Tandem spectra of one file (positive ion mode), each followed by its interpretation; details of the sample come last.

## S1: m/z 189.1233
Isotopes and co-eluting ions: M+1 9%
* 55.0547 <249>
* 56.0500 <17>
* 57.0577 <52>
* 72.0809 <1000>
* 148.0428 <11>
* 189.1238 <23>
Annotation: Likely formula C8H16N2O3 ([M+H]+, ion C8H17N2O3+). Retention 7.6 min. CE 53.
Candidates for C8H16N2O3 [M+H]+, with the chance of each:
- Val-L-Ala, CC(NC(=O)C(N)C(C)C)C(=O)O: 0.37
- not listed: 0.63

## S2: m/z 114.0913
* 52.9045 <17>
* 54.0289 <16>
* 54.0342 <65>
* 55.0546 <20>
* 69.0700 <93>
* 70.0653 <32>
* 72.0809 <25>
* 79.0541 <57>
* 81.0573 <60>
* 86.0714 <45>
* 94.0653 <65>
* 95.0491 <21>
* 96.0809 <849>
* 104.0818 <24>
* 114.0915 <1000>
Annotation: Fragments: 96.0809 C6H10N+, 69.0700 C5H9+, 54.0342 C3H4N+. Likely formula C6H11NO ([M+H]+, ion C6H12NO+). Retention 7.3 min. CE 53.
Candidates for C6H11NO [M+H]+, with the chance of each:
- 2-Acetylpyrrolidine, CC(=O)C1CCCN1: 0.39
- 2-[[(1E)-buta-1,3-dienyl]amino]ethanol, C=CC=CNCCO: 0.04
- not listed: 0.57

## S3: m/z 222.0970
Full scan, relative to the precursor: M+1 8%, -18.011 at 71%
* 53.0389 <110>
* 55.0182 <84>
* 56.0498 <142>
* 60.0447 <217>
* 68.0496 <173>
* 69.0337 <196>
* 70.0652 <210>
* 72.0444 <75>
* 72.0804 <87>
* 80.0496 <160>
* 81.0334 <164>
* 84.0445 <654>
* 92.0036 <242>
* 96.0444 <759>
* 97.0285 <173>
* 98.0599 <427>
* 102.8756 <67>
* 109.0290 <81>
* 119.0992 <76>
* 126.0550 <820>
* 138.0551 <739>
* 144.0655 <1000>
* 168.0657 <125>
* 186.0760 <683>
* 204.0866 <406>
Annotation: Fragment formulas: 144.0655 C6H10NO3+, 138.0551 C7H8NO2+, 126.0550 C6H8NO2+, 96.0444 C5H6NO+. Likely formula C8H15NO6 ([M+H]+, ion C8H16NO6+). Class: Organooxygen compounds. Retention 7.5 min. CE 53.
Candidates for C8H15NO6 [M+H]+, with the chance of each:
- N-acetylglucosamine, CC(=O)NC1C(O)OC(CO)C(O)C1O: 0.37
- N-Acetyl-D-Mannosamine, CC(=O)NC(C=O)C(O)C(O)C(O)CO: 0.11
- CC(=O)NC(C(=O)C(O)CO)C(O)CO: 0.04
- not listed: 0.48

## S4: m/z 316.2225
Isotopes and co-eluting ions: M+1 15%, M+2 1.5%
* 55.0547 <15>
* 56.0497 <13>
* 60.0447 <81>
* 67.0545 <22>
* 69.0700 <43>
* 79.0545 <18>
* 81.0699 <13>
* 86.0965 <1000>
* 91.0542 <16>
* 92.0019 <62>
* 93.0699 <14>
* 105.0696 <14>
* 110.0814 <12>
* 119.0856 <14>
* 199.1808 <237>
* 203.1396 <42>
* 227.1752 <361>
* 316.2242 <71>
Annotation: Likely formula C15H29N3O4 ([M+H]+, ion C15H30N3O4+). Class: Polypeptides. Retention 7.6 min. CE 53.
Candidates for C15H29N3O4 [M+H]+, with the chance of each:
- Ile-Ile-Ala, CCC(C)C(N)C(=O)NC(C(=O)NC(C)C(=O)O)C(C)CC: 0.09
- Leu-Leu-Ala, CC(C)CC(N)C(=O)NC(CC(C)C)C(=O)NC(C)C(=O)O: 0.06
- Ile-Leu-Ala, CCC(C)C(N)C(=O)NC(CC(C)C)C(=O)NC(C)C(=O)O: 0.06
- Leu-Ile-Ala, CCC(C)C(NC(=O)C(N)CC(C)C)C(=O)NC(C)C(=O)O: 0.05
- not listed: 0.74

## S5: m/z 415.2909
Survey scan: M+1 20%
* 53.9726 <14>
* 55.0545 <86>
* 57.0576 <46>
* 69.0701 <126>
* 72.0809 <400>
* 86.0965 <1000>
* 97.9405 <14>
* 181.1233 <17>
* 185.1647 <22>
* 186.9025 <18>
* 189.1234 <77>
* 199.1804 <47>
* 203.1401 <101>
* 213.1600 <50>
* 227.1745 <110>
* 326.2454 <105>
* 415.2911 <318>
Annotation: Fragments: 86.0965 C5H12N+, 72.0809 C4H10N+. Likely formula C20H38N4O5 ([M+H]+, ion C20H39N4O5+). Retention 7.5 min. CE 53.

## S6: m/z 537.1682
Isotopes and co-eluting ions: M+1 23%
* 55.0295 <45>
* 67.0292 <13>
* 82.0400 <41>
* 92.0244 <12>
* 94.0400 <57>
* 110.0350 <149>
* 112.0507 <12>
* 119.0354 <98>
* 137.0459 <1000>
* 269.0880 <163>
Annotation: Assigned ions: 269.0880 C10H13N4O5+, 137.0459 C5H5N4O+. Composition C20H25N8O10+; not identified further. Class: Purine nucleosides. Retention 7.3 min. CE 53.
Candidates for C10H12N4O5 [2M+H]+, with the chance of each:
- Inosine, O=c1nc[nH]c2c1ncn2C1OC(CO)C(O)C1O: 0.30
- not listed: 0.70

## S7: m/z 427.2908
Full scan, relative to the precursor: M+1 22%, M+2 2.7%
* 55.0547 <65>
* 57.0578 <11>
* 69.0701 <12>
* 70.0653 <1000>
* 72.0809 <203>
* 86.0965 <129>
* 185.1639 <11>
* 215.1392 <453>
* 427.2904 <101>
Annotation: Fragment formulas: 215.1392 C10H19N2O3+, 72.0809 C4H10N+, 70.0653 C4H8N+. Likely formula C21H38N4O5 ([M+H]+, ion C21H39N4O5+). Class: Polypeptides. Retention 7.5 min. CE 53.
Candidates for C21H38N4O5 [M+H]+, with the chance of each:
- CC(C)CC(NC(=O)C(N)C(C)C)C(=O)N1CCCC1C(=O)NC(C(=O)O)C(C)C: 0.15
- CCC(C)C(NC(=O)C(N)C(C)C)C(=O)N1CCCC1C(=O)NC(C(=O)O)C(C)C (in silico): 0.07
- not listed: 0.78

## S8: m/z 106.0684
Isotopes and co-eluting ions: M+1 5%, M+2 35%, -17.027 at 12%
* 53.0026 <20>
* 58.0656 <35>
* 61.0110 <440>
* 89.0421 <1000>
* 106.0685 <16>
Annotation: Assigned ions: 89.0421 C4H9S+, 61.0110 C2H5S+. Composition C4H12NS+; not identified further. Class: Thioethers. Retention 7.4 min. CE 53.

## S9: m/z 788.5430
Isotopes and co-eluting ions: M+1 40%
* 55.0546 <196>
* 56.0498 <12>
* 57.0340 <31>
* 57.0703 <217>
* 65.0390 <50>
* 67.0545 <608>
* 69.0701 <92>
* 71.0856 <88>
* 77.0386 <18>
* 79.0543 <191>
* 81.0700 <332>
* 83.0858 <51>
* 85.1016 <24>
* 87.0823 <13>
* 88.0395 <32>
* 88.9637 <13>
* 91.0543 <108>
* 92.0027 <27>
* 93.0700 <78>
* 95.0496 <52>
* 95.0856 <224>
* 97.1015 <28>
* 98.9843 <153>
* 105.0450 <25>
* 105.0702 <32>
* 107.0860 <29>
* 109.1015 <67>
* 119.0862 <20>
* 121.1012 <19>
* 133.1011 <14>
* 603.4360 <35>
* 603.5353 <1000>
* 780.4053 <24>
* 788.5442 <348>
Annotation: Peaks explained: 603.5353 C39H71O4+, 95.0856 C7H11+, 81.0700 C6H9+, 67.0545 C5H7+. phosphatidylserine; PS 36:2; C42H78NO10P; [M+H]+. Retention 7.4 min. CE 53.

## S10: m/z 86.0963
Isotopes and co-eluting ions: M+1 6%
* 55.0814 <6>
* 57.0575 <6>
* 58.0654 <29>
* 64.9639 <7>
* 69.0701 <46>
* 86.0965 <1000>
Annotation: Composition C5H12N+; not identified further. Possibly formed in the source. Retention 7.5 min. CE 53.

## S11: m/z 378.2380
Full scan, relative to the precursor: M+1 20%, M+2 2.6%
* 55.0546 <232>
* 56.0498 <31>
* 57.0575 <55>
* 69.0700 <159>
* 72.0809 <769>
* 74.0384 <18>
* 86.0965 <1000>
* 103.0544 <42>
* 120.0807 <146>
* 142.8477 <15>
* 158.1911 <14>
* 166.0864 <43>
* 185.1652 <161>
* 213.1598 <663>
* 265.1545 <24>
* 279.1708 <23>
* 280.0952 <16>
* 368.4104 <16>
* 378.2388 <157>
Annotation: Likely formula C20H31N3O4 ([M+H]+, ion C20H32N3O4+). Class: Polypeptides. Retention 7.3 min. CE 53.
Candidates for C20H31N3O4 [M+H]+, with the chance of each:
- Ile-Val-Phe, CCC(C)C(N)C(=O)NC(C(=O)NC(Cc1ccccc1)C(=O)O)C(C)C: 0.44
- Leu-Val-Phe, CC(C)CC(N)C(=O)NC(C(=O)NC(Cc1ccccc1)C(=O)O)C(C)C: 0.04
- Val-Ile-Phe, CCC(C)C(NC(=O)C(N)C(C)C)C(=O)NC(Cc1ccccc1)C(=O)O: 0.03
- not listed: 0.49

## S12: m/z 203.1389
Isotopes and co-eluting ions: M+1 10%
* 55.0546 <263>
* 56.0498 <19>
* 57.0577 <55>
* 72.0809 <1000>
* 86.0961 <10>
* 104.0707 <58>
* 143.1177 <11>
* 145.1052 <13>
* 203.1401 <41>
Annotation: Likely formula C9H18N2O3 ([M+H]+, ion C9H19N2O3+). Class: Carboxylic acids and derivatives. Retention 7.2 min. CE 53.

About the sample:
Organism: Mus musculus
Mass spectrometer: Thermo Q Exactive Orbitrap
Material: duodenum intestinal content
Treatment: intracerebroventricular leptin
Time: 4 h after injection
Dose: 3 µg per mouse
Sample metadata: treatment group: Leptin; chromatography: HILIC; Merck SeQuant ZIC-HILIC (150 x 2.1 mm, 5 µm)
Study: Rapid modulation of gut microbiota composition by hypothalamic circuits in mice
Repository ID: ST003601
